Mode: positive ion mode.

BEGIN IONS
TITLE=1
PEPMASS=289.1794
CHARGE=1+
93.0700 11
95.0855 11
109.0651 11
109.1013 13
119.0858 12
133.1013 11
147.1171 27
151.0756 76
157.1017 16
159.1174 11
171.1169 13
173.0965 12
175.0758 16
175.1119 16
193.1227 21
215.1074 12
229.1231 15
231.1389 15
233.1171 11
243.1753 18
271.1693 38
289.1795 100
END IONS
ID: Composition C18H25O3+; not identified further. Observed at 9.6 min.

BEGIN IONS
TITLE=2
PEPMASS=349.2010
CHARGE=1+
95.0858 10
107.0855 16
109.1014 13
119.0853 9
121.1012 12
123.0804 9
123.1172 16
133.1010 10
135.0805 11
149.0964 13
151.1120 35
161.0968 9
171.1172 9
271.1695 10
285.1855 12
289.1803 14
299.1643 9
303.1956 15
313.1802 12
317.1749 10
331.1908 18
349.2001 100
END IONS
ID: Composition C20H29O5+; not identified further. Observed at 9.6 min.

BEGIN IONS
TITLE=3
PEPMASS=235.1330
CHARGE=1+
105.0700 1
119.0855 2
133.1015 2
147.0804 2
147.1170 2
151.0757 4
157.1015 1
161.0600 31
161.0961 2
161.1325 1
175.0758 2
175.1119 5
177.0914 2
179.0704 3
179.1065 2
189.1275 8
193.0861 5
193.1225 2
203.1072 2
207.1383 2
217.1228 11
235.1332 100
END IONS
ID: Main product ions: 217.1228 C14H17O2+, 189.1275 C13H17O+, 161.0600 C10H9O2+. Composition C14H19O3+; not identified further. Observed at 9.6 min.

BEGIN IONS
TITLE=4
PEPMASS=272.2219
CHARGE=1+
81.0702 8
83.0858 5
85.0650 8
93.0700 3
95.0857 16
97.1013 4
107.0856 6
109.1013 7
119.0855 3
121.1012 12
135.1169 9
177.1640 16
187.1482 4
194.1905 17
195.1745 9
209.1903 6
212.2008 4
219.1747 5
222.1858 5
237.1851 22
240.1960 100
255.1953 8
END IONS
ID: Composition C15H30NO3+; not identified further. Observed at 9.7 min.

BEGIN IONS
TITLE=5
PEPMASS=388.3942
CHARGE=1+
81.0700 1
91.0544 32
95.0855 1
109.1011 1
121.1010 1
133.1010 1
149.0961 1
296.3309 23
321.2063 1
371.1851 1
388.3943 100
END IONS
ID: Peaks explained: 296.3309 C20H42N+, 91.0544 C7H7+. Composition C27H50N+; not identified further. Class: Benzene and substituted derivatives. Observed at 9.7 min.

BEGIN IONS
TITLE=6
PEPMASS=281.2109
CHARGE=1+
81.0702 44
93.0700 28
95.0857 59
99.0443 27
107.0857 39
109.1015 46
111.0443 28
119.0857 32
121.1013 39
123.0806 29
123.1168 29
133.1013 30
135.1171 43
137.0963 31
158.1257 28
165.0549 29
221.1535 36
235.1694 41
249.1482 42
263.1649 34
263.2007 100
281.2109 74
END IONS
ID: Composition C17H29O3+; not identified further. Observed at 9.7 min.

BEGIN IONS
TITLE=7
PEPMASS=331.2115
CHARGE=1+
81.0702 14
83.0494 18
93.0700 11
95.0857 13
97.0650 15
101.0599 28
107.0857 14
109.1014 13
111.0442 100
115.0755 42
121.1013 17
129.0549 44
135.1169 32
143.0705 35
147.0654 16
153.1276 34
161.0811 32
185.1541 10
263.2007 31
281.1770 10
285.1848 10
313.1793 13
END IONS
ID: Likely formula C17H30O6 ([M+H]+, ion C17H31O6+). Class: Fatty Acyls. Observed at 9.7 min.

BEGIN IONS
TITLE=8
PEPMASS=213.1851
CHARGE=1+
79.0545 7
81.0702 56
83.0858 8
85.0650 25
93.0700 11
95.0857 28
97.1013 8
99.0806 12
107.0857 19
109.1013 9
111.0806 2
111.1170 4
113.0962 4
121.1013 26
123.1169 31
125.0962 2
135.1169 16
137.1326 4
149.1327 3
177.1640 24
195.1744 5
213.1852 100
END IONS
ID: Fragments: 177.1640 C13H21+, 123.1169 C9H15+, 107.0857 C8H11+, 95.0857 C7H11+, 85.0650 C5H9O+, 81.0702 C6H9+. Likely formula C13H24O2 ([M+H]+, ion C13H25O2+). Observed at 9.7 min.

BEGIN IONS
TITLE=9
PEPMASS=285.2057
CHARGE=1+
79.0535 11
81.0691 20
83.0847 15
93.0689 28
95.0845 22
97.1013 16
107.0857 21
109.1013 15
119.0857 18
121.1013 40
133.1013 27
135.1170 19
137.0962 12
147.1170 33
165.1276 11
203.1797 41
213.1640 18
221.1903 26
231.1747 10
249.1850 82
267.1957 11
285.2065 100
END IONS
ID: Level 3: related to the [M+H]+ ion of 8-hydroxy-8-(3-octyloxiran-2-yl)octanoic acid, CCCCCCCCC1OC1C(O)CCCCCCC(=O)O, with -C2H6 (-30.0470 Da). So [M+H]+ of C16H28O4. Treat the relationship as a lead only. Observed at 9.7 min.

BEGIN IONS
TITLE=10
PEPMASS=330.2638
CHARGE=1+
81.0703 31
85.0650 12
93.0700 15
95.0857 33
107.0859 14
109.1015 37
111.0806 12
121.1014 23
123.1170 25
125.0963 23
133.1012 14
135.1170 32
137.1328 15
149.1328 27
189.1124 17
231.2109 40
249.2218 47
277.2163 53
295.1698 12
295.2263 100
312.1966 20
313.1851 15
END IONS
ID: Likely formula C18H32O4 ([M+NH4]+, ion C18H36NO4+). Observed at 9.7 min.

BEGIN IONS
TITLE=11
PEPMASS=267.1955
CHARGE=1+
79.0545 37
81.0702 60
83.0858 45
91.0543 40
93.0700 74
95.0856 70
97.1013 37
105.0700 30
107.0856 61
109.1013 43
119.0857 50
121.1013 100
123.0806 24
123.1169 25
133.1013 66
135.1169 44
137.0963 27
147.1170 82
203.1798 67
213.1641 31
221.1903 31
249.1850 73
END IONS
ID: Composition C16H27O3+; not identified further. Observed at 9.8 min.

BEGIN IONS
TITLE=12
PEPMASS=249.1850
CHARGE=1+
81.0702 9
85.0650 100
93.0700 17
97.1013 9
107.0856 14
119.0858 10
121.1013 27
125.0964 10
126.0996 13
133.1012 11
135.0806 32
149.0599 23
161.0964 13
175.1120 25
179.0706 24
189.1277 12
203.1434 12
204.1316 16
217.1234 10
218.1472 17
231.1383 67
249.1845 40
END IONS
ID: Composition C16H25O2+; not identified further. Observed at 9.8 min.

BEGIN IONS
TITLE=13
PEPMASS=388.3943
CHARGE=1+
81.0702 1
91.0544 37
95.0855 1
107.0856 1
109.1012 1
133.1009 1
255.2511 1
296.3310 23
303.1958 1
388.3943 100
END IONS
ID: Composition C27H50N+; not identified further. Class: Benzene and substituted derivatives. Observed at 9.8 min.

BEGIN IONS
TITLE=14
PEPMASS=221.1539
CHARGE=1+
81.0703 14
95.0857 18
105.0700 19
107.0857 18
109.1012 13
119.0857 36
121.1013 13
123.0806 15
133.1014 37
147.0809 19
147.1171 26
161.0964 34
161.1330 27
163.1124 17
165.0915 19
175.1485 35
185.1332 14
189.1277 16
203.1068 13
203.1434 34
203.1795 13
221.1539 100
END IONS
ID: Composition C14H21O2+; not identified further. Observed at 9.8 min.

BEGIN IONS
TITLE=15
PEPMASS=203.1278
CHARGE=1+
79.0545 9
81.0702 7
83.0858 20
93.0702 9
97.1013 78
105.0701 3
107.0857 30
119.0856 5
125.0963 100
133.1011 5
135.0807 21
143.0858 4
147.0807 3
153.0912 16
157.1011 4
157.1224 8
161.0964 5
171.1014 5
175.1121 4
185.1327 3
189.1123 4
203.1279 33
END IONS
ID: Peaks explained: 125.0963 C8H13O+, 97.1013 C7H13+. Composition C10H19O4+; not identified further. May be an in-source fragment. Observed at 9.8 min.

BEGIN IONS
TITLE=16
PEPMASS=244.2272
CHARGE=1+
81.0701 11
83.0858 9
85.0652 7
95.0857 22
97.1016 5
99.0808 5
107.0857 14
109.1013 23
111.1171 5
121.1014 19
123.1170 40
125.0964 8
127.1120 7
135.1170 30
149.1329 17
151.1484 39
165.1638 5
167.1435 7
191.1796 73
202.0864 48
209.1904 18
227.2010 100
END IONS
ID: Composition C14H30NO2+; not identified further. Observed at 9.8 min.

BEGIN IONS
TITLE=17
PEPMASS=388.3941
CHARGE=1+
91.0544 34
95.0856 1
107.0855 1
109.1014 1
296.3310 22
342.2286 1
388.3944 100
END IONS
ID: Fragment formulas: 296.3310 C20H42N+, 91.0544 C7H7+. Composition C27H50N+; not identified further. Class: Benzene and substituted derivatives. Observed at 9.9 min.

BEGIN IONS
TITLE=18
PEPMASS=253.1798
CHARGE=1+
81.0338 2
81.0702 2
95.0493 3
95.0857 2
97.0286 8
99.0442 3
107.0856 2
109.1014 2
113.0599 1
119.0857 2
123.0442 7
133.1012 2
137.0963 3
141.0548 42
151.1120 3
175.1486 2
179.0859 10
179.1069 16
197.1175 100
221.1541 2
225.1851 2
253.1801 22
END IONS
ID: Peaks explained: 197.1175 C11H17O3+, 141.0548 C7H9O3+. Composition C15H25O3+; not identified further. Observed at 9.9 min.

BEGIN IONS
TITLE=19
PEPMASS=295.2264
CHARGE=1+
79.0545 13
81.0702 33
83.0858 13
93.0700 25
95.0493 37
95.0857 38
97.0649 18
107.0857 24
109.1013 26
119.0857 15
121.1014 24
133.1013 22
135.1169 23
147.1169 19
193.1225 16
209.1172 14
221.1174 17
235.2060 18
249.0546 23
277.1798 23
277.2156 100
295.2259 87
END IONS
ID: Fragments: 277.2156 C18H29O2+, 109.1013 C8H13+, 95.0857 C7H11+, 95.0493 C6H7O+, 93.0700 C7H9+, 81.0702 C6H9+. Composition C18H31O3+; not identified further. Observed at 9.9 min.

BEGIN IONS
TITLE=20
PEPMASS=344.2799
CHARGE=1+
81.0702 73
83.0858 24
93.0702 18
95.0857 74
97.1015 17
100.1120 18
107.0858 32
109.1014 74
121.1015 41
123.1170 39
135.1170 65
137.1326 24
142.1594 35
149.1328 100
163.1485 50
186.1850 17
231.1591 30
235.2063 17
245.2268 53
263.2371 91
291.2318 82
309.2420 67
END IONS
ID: Peaks explained: 263.2371 C18H31O+, 149.1328 C11H17+. Composition C19H38NO4+; not identified further. Observed at 9.9 min.

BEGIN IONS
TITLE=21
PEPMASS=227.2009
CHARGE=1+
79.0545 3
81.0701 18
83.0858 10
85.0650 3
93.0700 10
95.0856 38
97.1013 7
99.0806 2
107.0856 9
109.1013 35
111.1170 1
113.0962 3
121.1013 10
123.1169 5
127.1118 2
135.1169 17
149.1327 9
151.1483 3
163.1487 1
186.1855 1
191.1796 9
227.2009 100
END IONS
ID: Likely formula C14H26O2 ([M+H]+, ion C14H27O2+). Observed at 10.0 min.
Structure candidates for C14H26O2 [M+H]+, most likely first: 14-hydroxytetradec-9-en-2-one, CC(=O)CCCCCCC=CCCCCO (26%) | not listed (74%)

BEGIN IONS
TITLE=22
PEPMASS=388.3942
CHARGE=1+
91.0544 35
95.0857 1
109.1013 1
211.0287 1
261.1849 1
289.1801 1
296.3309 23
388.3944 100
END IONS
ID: Composition C27H50N+; not identified further. Class: Benzene and substituted derivatives. Observed at 10.0 min.

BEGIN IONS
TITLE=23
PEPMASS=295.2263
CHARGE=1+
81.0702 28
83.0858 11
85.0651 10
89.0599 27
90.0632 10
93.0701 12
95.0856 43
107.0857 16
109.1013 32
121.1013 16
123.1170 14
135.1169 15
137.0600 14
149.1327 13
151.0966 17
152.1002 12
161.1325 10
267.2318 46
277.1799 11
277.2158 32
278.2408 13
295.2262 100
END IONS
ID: Fragment formulas: 277.2158 C18H29O2+, 267.2318 C17H31O2+, 109.1013 C8H13+, 95.0856 C7H11+. Composition C18H31O3+; not identified further. Observed at 10.0 min.

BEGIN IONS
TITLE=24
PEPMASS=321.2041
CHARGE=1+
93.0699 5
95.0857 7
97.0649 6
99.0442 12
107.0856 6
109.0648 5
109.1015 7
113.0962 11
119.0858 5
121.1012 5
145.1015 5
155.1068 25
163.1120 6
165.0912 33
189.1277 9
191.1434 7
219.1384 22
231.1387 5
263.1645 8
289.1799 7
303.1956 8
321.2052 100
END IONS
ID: Composition C17H30NaO4+; not identified further. Another ion of the same compound would help confirm this. Observed at 10.0 min.

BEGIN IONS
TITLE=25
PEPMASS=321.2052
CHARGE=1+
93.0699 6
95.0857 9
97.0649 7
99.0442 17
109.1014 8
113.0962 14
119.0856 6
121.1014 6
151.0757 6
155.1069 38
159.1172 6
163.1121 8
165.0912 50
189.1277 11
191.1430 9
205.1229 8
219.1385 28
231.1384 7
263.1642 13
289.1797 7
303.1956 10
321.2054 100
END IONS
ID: Likely formula C19H28O4 ([M+H]+, ion C19H29O4+). Observed at 10.1 min.

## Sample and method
Source given for the study: environmental samples
Instrument: Q-Exactive
Preparation in this study: Dissolved organic matter extracts analysed by untargeted LC-MS/MS on a Q-Exactive instrument.
Study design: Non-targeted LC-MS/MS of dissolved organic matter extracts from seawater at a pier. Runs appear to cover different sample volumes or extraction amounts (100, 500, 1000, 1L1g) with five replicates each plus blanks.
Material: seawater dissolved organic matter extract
Method: Q-Exactive LC-MS/MS
Title: DOM Scripps Pier - 02162016
Tags: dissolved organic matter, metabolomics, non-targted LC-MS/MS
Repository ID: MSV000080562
